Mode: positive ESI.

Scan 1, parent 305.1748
very strong [>60%]	145.1013 [C11H13+], 305.1752 [C18H25O4+ precursor]
strong [25-60%]	165.0912 [C10H13O2+], 245.1535 [C16H21O2+], 287.1644 [C18H23O3+]
medium [5-25%]	85.0285 [C4H5O2+], 85.0649 [C5H9O+], 151.0754 [C9H11O2+], 203.1067 [C13H15O2+], 207.1380 [C13H19O2+], 247.1330 [C15H19O3+], 259.1696 [C17H23O2+], 269.1536 [C18H21O2+], 287.1288
Which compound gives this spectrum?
Composition C18H25O4+; not identified further. Elutes at 7.1 min.

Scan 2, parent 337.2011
very strong [>60%]	235.1331 [C14H19O3+], 337.2014 [C19H29O5+ precursor]
strong [25-60%]	97.0285 [C5H5O2+], 151.0755 [C9H11O2+]
medium [5-25%]	129.0547 [C6H9O3+], 175.1120 [C12H15O+], 189.1275 [C13H17O+], 207.1381 [C13H19O2+], 217.1224 [C14H17O2+], 273.1487 [C17H21O3+], 305.1743 [C18H25O4+], 319.1542, 319.1909 [C19H27O4+], 319.2276
Annotation?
Composition C19H29O5+; not identified further. Elutes at 7.0 min.

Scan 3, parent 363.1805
very strong [>60%]	299.1646 [C19H23O3+], 327.1593 [C20H23O4+], 345.1700 [C20H25O5+]
strong [25-60%]	303.1591 [C18H23O4+], 363.1808 [C20H27O6+ precursor]
medium [5-25%]	145.1014 [C11H13+], 149.0236 [C8H5O3+], 257.1539 [C17H21O2+], 271.1694 [C18H23O2+], 281.1532 [C19H21O2+], 285.1482 [C18H21O3+], 317.1750 [C19H25O4+], 327.3008, 346.1700
What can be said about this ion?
Composition C20H27O6+; not identified further. Elutes at 7.1 min.

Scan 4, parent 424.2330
very strong [>60%]	165.0913 [C10H13O2+], 371.1860 [C22H27O5+], 389.1581, 389.1974 [C22H29O6+], 407.1695
strong [25-60%]	105.0701 [C8H9+], 119.0857 [C9H11+], 147.0804 [C10H11O+], 282.9920, 343.1538 [C20H23O5+], 343.1913 [C21H27O4+], 357.0290, 361.1647 [C20H25O6+], 407.2097
Best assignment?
Ion C22H34NO7+, likely [M+NH4]+ of C22H30O7; structure open. Elutes at 7.1 min.

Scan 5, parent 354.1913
very strong [>60%]	319.1540 [C18H23O5+], 337.1645 [C18H25O6+]
strong [25-60%]	245.1538 [C16H21O2+], 259.1329 [C16H19O3+], 273.1486 [C17H21O3+], 291.1590 [C17H23O4+], 301.1435 [C18H21O4+]
medium [5-25%]	131.0856 [C10H11+], 173.1325 [C13H17+], 217.1226 [C14H17O2+], 277.1434 [C16H21O4+], 305.1385 [C17H21O5+], 319.1904, 354.1923 [C18H28NO6+ precursor]
Which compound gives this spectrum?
Ion C18H28NO6+, likely [M+NH4]+ of C18H24O6; structure open. Elutes at 7.1 min.

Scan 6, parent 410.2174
very strong [>60%]	375.1804 [C21H27O6+], 393.1917 [C21H29O7+]
strong [25-60%]	315.1590 [C19H23O4+], 329.1748 [C20H25O4+], 347.1487 [C19H23O6+], 347.1860 [C20H27O5+], 357.1695 [C21H25O5+], 361.1651 [C20H25O6+], 375.1419, 393.1522
medium [5-25%]	269.1537 [C18H21O2+], 283.1691 [C19H23O2+], 333.1701 [C19H25O5+], 343.1547 [C20H23O5+]
What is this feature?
Ion C21H32NO7+, likely [M+NH4]+ of C21H28O7; structure open. Elutes at 7.0 min.

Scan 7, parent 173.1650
very strong [>60%]	130.1591 [C8H20N+], 173.1650 [C9H21N2O+ precursor]
medium [5-25%]	117.1023 [C5H13N2O+], 156.1385 [C9H18NO+]
weak [<5%]	100.0758
Which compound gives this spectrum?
Ion C9H21N2O+, likely [M+H]+ of C9H20N2O; structure open. Elutes at 7.1 min.
Ranked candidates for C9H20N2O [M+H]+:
1,1-dibutylurea, CCCCN(CCCC)C(N)=O: 46%
something else: 54%

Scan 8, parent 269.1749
very strong [>60%]	167.1069 [C10H15O2+], 251.1644 [C15H23O3+]
strong [25-60%]	97.0649 [C6H9O+], 107.0856 [C8H11+], 125.0962 [C8H13O+], 193.1224 [C12H17O2+], 269.1773 [C15H25O4+ precursor]
medium [5-25%]	125.0600 [C7H9O2+], 133.1013 [C10H13+], 149.0962 [C10H13O+], 207.1382 [C13H19O2+], 209.1537 [C13H21O2+], 233.1540 [C15H21O2+], 251.1277
What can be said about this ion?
Composition C15H25O4+; not identified further. Elutes at 7.0 min.

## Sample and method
Source given for the study: Ocean Environmental Samples
MS platform: Q Exactive
Method: Q Exactive LC-MS
Dataset: 220420 PlumesBlooms EnvMetabOrbi
Accession: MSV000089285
